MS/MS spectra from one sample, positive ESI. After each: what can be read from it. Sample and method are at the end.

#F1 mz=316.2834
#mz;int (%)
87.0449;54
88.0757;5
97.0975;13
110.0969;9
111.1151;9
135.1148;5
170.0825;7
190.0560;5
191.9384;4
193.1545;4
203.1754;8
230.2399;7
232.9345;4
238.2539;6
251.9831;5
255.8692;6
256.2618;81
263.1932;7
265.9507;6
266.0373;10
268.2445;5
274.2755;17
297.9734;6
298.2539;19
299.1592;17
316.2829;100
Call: The ion is C18H38NO3+. Elutes at 839 s.
Peak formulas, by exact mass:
- m/z 87.0449 C4H7O2+
- m/z 88.0757 C4H10NO+
- m/z 110.0969 C7H12N+
- m/z 238.2539 C16H32N+ (loss of C2H6O3)
- m/z 256.2618 C16H34NO+ (loss of C2H4O2)
- m/z 274.2755 C16H36NO2+ (loss of C2H2O)
- m/z 316.2829 C18H38NO3+ precursor

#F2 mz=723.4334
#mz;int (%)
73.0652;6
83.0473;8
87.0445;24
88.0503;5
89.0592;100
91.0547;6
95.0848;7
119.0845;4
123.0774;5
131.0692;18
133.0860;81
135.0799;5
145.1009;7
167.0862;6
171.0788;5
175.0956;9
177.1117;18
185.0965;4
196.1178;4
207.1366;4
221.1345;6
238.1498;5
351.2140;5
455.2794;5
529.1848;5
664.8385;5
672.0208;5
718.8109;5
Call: The ion is C32H67O17+. This ion alone may not settle the call. Elutes at 604 s.
Peak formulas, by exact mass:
- m/z 73.0652 C4H9O+
- m/z 87.0445 C4H7O2+
- m/z 89.0592 C4H9O2+
- m/z 91.0547 C7H7+
- m/z 95.0848 C7H11+
- m/z 119.0845 C9H11+
- m/z 131.0692 C6H11O3+
- m/z 133.0860 C6H13O3+
- m/z 135.0799 C9H11O+
- m/z 145.1009 C11H13+
- m/z 167.0862 C13H11+
- m/z 171.0788 C12H11O+
- m/z 175.0956 C8H15O4+
- m/z 177.1117 C8H17O4+
- m/z 185.0965 C13H13O+
- m/z 207.1366 C13H19O2+
- m/z 351.2140 C20H31O5+

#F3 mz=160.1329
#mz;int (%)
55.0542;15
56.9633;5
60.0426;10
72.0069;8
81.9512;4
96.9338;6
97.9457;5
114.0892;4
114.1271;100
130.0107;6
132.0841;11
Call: The ion is C8H18NO2+. Class: Carboxylic acids and derivatives. Elutes at 477 s.
Peak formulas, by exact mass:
- m/z 55.0542 C4H7+ (loss of C4H11NO2)
- m/z 114.1271 C7H16N+ (loss of CH2O2)

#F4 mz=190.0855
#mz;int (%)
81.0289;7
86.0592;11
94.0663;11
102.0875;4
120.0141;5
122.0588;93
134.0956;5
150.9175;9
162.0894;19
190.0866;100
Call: C11H12NO2+; most likely C11H11NO2 as [M+H]+. No structure assigned. Elutes at 354 s.
Peak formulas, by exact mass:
- m/z 86.0592 C4H8NO+ (loss of C7H4O)
- m/z 122.0588 C7H8NO+ (loss of C4H4O)
- m/z 134.0956 C9H12N+ (loss of C2O2)
- m/z 190.0866 C11H12NO2+ precursor

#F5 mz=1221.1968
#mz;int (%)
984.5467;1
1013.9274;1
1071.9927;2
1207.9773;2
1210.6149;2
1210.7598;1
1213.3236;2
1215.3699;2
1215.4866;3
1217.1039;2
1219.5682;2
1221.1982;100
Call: Unassigned. Elutes at 794 s.

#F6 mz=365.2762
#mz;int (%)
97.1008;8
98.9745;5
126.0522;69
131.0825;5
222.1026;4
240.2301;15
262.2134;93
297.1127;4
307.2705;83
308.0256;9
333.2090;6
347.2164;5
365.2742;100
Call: Lauramidopropyl betaine, CCCCCCCCCCCC(=O)NCCC[N+](C)(C)CC(=O)[O-] or a close isomer (C19H38N2O3, [M+Na]+). Class: Carboxylic acids and derivatives. Elutes at 905 s.
Peak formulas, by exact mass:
- m/z 97.1008 C7H13+
- m/z 126.0522 C4H9NNaO2+
- m/z 240.2301 C15H30NO+ (loss of C4H8NNaO2)
- m/z 262.2134 C15H29NNaO+ (loss of C4H9NO2)
- m/z 307.2705 C17H36N2NaO+ (loss of C2H2O2)
- m/z 365.2742 C19H38N2NaO3+ precursor
Possible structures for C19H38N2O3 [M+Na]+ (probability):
- Lauramidopropyl betaine, CCCCCCCCCCCC(=O)NCCC[N+](C)(C)CC(=O)[O-]: 0.90
- none of these: 0.10

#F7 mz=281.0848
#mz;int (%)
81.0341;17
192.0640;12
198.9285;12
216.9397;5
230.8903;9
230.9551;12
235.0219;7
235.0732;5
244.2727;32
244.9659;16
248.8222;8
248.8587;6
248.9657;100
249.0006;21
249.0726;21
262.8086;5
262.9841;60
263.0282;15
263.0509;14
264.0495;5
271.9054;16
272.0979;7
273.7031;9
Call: Unknown. Elutes at 499 s.

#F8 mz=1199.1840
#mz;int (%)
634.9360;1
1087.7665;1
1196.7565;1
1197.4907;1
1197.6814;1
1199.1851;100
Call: No confident match or formula. Elutes at 791 s.

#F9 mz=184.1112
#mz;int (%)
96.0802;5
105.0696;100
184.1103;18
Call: C13H14N+; most likely C13H14N as [M]+. No structure assigned. Elutes at 326 s.
Peak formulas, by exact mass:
- m/z 96.0802 C6H10N+ (loss of C7H4)
- m/z 105.0696 C8H9+ (loss of C5H5N)
- m/z 184.1103 C13H14N+ precursor
Possible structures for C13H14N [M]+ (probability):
- 1-[(3-methylphenyl)methyl]pyridin-1-ium, Cc1cccc(C[n+]2ccccc2)c1: 0.18
- 1-(2-phenylethyl)pyridin-1-ium, c1ccc(CC[n+]2ccccc2)cc1: 0.14
- 1-[(2-methylphenyl)methyl]pyridin-1-ium, Cc1ccccc1C[n+]1ccccc1: 0.08
- none of these: 0.60

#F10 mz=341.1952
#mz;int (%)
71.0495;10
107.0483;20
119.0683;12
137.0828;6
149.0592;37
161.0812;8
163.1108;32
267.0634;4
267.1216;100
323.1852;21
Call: C18H29O6+; most likely C18H28O6 as [M+H]+. No structure assigned. Class: Benzene and substituted derivatives. Elutes at 867 s.
Peak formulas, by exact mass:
- m/z 71.0495 C4H7O+
- m/z 107.0483 C7H7O+
- m/z 149.0592 C9H9O2+ (loss of C9H20O4)
- m/z 161.0812 C7H13O4+ (loss of C11H16O2)
- m/z 163.1108 C11H15O+ (loss of C7H14O5)
- m/z 267.1216 C14H19O5+ (loss of C4H10O)
- m/z 323.1852 C18H27O5+ (loss of H2O)
Possible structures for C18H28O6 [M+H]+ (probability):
- CC(C)(C)c1cc(CCC(=O)OCC(CO)(CO)CO)ccc1O (in silico): 0.21
- none of these: 0.79

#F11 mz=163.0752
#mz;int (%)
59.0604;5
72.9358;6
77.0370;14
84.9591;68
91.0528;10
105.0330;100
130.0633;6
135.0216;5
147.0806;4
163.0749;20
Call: The ion is C10H11O2+. Elutes at 911 s.
Peak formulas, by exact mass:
- m/z 91.0528 C7H7+ (loss of C3H4O2)
- m/z 105.0330 C7H5O+ (loss of C3H6O)
- m/z 163.0749 C10H11O2+ precursor
Possible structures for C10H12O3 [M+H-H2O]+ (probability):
- 2-hydroxypropyl benzoate, CC(O)COC(=O)c1ccccc1: 0.06
- 3-hydroxypropyl benzoate, O=C(OCCCO)c1ccccc1: 0.04
- none of these: 0.90

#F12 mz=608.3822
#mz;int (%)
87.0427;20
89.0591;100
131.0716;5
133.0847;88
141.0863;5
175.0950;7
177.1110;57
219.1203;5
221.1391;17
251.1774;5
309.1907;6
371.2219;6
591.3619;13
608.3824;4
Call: Tentative: HO-PEG13-OH (C26H54O14, [M+NH4]+), C(CO)OCCOCCOCCOCCOCCOCCOCCOCCOCCOCCOCCOCCO, or a close isomer. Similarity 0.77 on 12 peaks. Elutes at 560 s.
Peak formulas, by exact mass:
- m/z 87.0427 C4H7O2+
- m/z 89.0591 C4H9O2+
- m/z 133.0847 C6H13O3+
- m/z 177.1110 C8H17O4+
- m/z 221.1391 C10H21O5+
- m/z 309.1907 C14H29O7+
- m/z 608.3824 C26H58NO14+ precursor

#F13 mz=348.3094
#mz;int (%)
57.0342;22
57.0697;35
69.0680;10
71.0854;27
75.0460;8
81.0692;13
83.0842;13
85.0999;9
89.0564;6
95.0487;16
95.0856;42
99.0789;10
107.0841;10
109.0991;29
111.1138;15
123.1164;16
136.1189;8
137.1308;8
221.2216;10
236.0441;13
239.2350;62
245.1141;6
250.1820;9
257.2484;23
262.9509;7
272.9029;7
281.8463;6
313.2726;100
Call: Level 3: C19H38O4 | [M+NH4]+ | MG 16:0 or isomer. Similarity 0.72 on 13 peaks. Elutes at 917 s.
Peak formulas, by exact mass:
- m/z 71.0854 C5H11+
- m/z 81.0692 C6H9+
- m/z 83.0842 C6H11+
- m/z 85.0999 C6H13+
- m/z 95.0856 C7H11+
- m/z 123.1164 C9H15+
- m/z 239.2350 C16H31O+ (loss of C3H11NO3)
- m/z 257.2484 C16H33O2+ (loss of C3H9NO2)
- m/z 313.2726 C19H37O3+ (loss of H2O + NH3)

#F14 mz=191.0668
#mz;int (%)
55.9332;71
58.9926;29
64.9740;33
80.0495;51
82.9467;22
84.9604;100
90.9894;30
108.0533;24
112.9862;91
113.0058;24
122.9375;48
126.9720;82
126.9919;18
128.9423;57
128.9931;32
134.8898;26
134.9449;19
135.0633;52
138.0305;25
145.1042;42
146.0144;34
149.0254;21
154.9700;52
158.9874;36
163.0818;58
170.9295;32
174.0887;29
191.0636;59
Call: Unassigned. Elutes at 422 s.

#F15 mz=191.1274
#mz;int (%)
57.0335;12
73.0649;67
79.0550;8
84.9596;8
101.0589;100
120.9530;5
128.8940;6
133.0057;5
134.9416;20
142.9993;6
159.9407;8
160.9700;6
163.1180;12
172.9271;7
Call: C9H19O4+; most likely C9H18O4 as [M+H]+. No structure assigned. Elutes at 596 s.
Peak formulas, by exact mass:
- m/z 57.0335 C3H5O+ (loss of C6H14O3)
- m/z 73.0649 C4H9O+ (loss of C5H10O3)
- m/z 79.0550 C6H7+ (loss of C3H12O4)
- m/z 101.0589 C5H9O2+ (loss of C4H10O2)
Possible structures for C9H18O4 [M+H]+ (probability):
- 1-(1-methoxypropan-2-yloxy)propan-2-yl acetate, COCC(C)OCC(C)OC(C)=O: 0.43
- 2-[2-(2-ethoxyethoxy)ethoxymethyl]oxirane, CCOCCOCCOCC1CO1: 0.18
- none of these: 0.39

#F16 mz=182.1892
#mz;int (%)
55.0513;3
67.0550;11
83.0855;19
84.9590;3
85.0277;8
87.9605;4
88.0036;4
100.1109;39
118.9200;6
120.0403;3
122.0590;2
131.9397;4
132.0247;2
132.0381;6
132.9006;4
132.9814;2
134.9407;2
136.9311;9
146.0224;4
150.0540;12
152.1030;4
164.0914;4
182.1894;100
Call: The ion is C12H24N+. Elutes at 506 s.
Peak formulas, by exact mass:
- m/z 67.0550 C5H7+ (loss of C7H17N)
- m/z 83.0855 C6H11+ (loss of C6H13N)
- m/z 100.1109 C6H14N+ (loss of C6H10)
- m/z 182.1894 C12H24N+ precursor

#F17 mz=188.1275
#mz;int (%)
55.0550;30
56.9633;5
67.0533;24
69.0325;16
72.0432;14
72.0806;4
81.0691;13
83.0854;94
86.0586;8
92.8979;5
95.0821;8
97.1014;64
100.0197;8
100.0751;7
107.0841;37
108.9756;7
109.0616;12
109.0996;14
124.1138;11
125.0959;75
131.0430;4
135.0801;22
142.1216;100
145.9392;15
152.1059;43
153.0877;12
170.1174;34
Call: C9H18NO3+; most likely C9H17NO3 as [M+H]+. No structure assigned. Elutes at 509 s.
Peak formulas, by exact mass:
- m/z 55.0550 C4H7+ (loss of C5H11NO3)
- m/z 67.0533 C5H7+ (loss of C4H11NO3)
- m/z 69.0325 C4H5O+ (loss of C5H13NO2)
- m/z 72.0432 C3H6NO+ (loss of C6H12O2)
- m/z 72.0806 C4H10N+ (loss of C5H8O3)
- m/z 81.0691 C6H9+ (loss of C3H9NO3)
- m/z 83.0854 C6H11+ (loss of C3H7NO3)
- m/z 86.0586 C4H8NO+ (loss of C5H10O2)
- m/z 97.1014 C7H13+ (loss of C2H5NO3)
- m/z 100.0751 C5H10NO+ (loss of C4H8O2)
- m/z 107.0841 C8H11+ (loss of CH7NO3)
- m/z 125.0959 C8H13O+ (loss of CH5NO2)
- m/z 135.0801 C9H11O+ (loss of 2 H2O + NH3)
- m/z 142.1216 C8H16NO+ (loss of CH2O2)
- m/z 152.1059 C9H14NO+ (loss of 2 H2O)
- m/z 170.1174 C9H16NO2+ (loss of H2O)

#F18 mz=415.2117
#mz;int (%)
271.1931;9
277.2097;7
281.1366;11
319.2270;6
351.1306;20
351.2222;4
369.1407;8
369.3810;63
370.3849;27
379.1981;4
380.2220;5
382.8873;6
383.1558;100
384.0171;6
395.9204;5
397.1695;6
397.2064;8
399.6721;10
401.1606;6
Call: Not annotated. Elutes at 919 s.

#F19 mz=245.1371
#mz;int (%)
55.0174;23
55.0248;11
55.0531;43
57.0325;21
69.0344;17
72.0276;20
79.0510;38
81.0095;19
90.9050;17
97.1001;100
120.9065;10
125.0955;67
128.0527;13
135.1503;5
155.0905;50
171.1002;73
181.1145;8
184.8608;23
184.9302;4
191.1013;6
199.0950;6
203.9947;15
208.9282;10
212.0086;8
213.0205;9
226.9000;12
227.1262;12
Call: The ion is C12H21O5+. Elutes at 601 s.
Peak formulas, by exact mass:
- m/z 55.0174 C3H3O+ (loss of C9H18O4)
- m/z 55.0531 C4H7+ (loss of C8H14O5)
- m/z 57.0325 C3H5O+ (loss of C9H16O4)
- m/z 69.0344 C4H5O+ (loss of C8H16O4)
- m/z 97.1001 C7H13+ (loss of C5H8O5)
- m/z 125.0955 C8H13O+ (loss of C4H8O4)
- m/z 171.1002 C9H15O3+ (loss of C3H6O2)
- m/z 199.0950 C10H15O4+ (loss of C2H6O)
- m/z 227.1262 C12H19O4+ (loss of H2O)

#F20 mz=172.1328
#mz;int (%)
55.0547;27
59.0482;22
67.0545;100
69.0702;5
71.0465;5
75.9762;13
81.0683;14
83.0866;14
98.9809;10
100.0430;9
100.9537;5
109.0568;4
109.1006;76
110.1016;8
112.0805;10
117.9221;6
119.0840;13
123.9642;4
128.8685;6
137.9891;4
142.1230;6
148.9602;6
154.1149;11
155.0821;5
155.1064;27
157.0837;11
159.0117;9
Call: The ion is C9H18NO2+. Elutes at 509 s.
Peak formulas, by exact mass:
- m/z 55.0547 C4H7+ (loss of C5H11NO2)
- m/z 59.0482 C3H7O+ (loss of C6H11NO)
- m/z 67.0545 C5H7+ (loss of C4H11NO2)
- m/z 69.0702 C5H9+ (loss of C4H9NO2)
- m/z 83.0866 C6H11+ (loss of C3H7NO2)
- m/z 109.1006 C8H13+ (loss of CH5NO2)
- m/z 119.0840 C9H11+ (loss of 2 H2O + NH3)
- m/z 155.1064 C9H15O2+ (loss of NH3)

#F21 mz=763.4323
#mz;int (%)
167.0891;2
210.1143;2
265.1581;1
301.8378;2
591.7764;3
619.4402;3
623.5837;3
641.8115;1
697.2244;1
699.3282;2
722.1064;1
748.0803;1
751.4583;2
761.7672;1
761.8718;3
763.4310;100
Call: No annotation. Elutes at 788 s.

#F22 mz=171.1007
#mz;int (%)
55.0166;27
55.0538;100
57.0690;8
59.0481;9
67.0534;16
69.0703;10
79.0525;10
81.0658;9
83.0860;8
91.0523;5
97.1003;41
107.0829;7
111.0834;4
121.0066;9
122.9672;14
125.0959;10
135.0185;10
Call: The ion is C9H15O3+. Class: Lactones. Elutes at 633 s.
Peak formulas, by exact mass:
- m/z 55.0166 C3H3O+ (loss of C6H12O2)
- m/z 55.0538 C4H7+ (loss of C5H8O3)
- m/z 57.0690 C4H9+ (loss of C5H6O3)
- m/z 59.0481 C3H7O+ (loss of C6H8O2)
- m/z 67.0534 C5H7+ (loss of C4H8O3)
- m/z 69.0703 C5H9+ (loss of C4H6O3)
- m/z 83.0860 C6H11+ (loss of C3H4O3)
- m/z 97.1003 C7H13+ (loss of C2H2O3)
- m/z 125.0959 C8H13O+ (loss of CH2O2)

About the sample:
Organism or sample type: Mus musculus
Instrument: 6545 Q-TOF LC/MS
Health: ARDS
Extract: chloroform-methanol-water (1:3:1)
Latitude and longitude as deposited: 40.00 N, 83.02 W
Material: bronchoalveolar lavage fluid
Treatment: ARDS, engineered EVs (IL10)
Dataset: Untargeted metabolomics of mice BALF (treatment of ARDS with EVs) (POS mode 1E4 1E3)
